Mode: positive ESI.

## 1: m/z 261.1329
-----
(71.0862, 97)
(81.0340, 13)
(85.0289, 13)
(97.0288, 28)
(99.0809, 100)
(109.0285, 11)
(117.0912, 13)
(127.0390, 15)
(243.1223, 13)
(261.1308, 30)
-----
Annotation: Ion formula C12H21O6+; adduct and structure open. RT 13.0 min.

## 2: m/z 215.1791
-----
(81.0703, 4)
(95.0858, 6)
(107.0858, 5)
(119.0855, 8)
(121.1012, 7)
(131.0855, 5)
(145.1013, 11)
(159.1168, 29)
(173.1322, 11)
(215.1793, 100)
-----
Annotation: Assigned ions: 173.1322 C13H17+, 159.1168 C12H15+, 145.1013 C11H13+. Ion formula C16H23+; adduct and structure open. RT 13.1 min.

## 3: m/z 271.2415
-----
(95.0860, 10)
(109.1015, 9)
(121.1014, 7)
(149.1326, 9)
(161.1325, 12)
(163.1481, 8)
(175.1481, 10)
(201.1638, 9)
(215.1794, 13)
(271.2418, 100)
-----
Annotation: Ion formula C20H31+; adduct and structure open. RT 13.1 min.

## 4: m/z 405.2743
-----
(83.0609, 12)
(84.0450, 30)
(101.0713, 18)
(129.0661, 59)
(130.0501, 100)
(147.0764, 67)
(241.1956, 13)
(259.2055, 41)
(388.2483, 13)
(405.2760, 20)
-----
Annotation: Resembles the [M+H]+ spectrum of a known compound (CCCCCCCCCCCC(=O)NC(CCC(N)=O)C(=O)O, m/z 329.2435); the precursor differs by +C6H4. Formula C23H36N2O4, [M+H]+. The scaffold is a hypothesis. RT 13.0 min.

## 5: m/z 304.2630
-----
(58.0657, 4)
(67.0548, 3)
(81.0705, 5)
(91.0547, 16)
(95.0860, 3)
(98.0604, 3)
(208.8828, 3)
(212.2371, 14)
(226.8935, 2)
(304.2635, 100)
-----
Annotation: Main product ions: 212.2371 C14H30N+, 91.0547 C7H7+. Ion formula C20H34NO+; adduct and structure open. RT 13.1 min.

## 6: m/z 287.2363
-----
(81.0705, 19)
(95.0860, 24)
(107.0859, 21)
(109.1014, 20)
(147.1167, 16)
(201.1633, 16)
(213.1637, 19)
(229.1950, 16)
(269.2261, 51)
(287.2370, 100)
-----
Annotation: Ion formula C20H31O+; adduct and structure open. Likely class: Prenol lipids. RT 12.5 min.

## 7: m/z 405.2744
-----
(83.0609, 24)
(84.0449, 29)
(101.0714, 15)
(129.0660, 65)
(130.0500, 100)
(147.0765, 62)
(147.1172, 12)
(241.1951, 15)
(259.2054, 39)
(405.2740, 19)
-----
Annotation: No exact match. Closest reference: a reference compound, CCCCCCCCCCCC(=O)NC(CCC(N)=O)C(=O)O ([M+H]+ 329.2435), shifted by +76.0313 (+C6H4). Ion C23H37N2O4+, neutral C23H36N2O4. The formula is firmer than the structure. RT 12.8 min.

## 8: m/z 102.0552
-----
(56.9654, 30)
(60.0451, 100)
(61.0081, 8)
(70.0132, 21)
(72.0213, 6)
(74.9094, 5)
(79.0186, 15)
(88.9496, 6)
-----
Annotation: Ion formula C4H8NO2+; adduct and structure open. Likely class: Carboxylic acids and derivatives. RT 12.9 min.

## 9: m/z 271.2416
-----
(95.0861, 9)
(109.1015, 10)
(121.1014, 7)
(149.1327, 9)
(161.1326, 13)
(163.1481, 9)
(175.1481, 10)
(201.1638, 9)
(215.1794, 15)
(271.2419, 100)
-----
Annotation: Main product ions: 215.1794 C16H23+, 175.1481 C13H19+, 163.1481 C12H19+, 161.1326 C12H17+, 149.1327 C11H17+, 109.1015 C8H13+. Ion formula C20H31+; adduct and structure open. RT 12.6 min.

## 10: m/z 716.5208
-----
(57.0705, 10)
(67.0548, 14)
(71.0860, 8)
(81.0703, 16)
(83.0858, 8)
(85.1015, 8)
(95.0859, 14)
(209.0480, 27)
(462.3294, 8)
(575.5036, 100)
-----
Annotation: Fragment formulas: 575.5036 C37H67O4+, 81.0703 C6H9+. Ion formula C39H75NO8P+; adduct and structure open. Likely class: Glycerophospholipids. RT 12.9 min.

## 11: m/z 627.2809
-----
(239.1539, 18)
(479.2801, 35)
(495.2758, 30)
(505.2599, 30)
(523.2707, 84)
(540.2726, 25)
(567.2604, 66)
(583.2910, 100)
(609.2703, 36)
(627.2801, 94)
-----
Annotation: Assigned ions: 583.2910 C34H39N4O5+, 567.2604 C33H35N4O5+. Likely formula C35H38N4O7 ([M+H]+, ion C35H39N4O7+). Likely class: Tetrapyrroles and derivatives. RT 12.7 min.

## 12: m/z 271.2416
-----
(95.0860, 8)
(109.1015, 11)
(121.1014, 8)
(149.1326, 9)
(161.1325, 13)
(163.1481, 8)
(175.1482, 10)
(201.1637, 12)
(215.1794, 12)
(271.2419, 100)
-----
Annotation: Ion formula C20H31+; adduct and structure open. RT 12.9 min.

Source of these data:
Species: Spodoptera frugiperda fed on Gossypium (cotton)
Mass spectrometer: Q Exactive
Preparation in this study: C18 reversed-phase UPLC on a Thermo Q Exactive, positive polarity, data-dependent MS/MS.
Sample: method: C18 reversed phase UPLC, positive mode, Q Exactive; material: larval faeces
Study: Massive Cotton pos gutcontent faeces
Repository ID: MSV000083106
